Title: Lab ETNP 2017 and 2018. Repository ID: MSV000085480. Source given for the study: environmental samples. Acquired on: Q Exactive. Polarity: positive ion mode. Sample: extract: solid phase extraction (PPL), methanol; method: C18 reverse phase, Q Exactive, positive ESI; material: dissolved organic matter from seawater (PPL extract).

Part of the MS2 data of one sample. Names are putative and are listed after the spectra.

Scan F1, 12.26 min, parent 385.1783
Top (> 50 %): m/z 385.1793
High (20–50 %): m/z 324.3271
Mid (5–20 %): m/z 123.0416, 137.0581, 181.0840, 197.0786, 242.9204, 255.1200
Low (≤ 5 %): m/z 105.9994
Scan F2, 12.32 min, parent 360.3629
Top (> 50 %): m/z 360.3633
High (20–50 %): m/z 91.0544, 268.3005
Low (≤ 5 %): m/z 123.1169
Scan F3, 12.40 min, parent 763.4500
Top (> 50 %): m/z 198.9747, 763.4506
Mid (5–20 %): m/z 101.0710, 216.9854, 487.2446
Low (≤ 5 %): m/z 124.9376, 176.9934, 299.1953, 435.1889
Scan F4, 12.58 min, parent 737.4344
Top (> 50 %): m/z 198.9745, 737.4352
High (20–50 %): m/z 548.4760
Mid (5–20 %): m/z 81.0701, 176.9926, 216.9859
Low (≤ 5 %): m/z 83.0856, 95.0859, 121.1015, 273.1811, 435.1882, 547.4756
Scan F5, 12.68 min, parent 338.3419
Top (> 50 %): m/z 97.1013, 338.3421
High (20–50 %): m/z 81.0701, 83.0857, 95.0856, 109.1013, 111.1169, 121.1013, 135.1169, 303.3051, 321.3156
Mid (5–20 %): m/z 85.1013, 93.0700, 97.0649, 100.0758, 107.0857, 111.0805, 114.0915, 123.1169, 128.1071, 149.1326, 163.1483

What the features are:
F1 (385.1783): Unknown.
F2 (360.3629): Ion formula C25H46N+; adduct and structure open. Class: Benzene and substituted derivatives.
Peak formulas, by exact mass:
91.0544 C7H7+
268.3005 C18H38N+ (C7H8 lost)
360.3633 C25H46N+ precursor
F3 (763.4500): Unassigned.
F4 (737.4344): No annotation.
F5 (338.3419): C22H44NO+; most likely C22H43NO as [M+H]+. No structure assigned. Class: Fatty Acyls.
Peak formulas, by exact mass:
81.0701 C6H9+
83.0857 C6H11+
85.1013 C6H13+
93.0700 C7H9+
95.0856 C7H11+
97.0649 C6H9O+
97.1013 C7H13+
100.0758 C5H10NO+
107.0857 C8H11+
109.1013 C8H13+
111.0805 C7H11O+
111.1169 C8H15+
114.0915 C6H12NO+
121.1013 C9H13+
123.1169 C9H15+
128.1071 C7H14NO+
135.1169 C10H15+
149.1326 C11H17+
163.1483 C12H19+
303.3051 C22H39+ (H2O + NH3 lost)
321.3156 C22H41O+ (NH3 lost)
338.3421 C22H44NO+ precursor
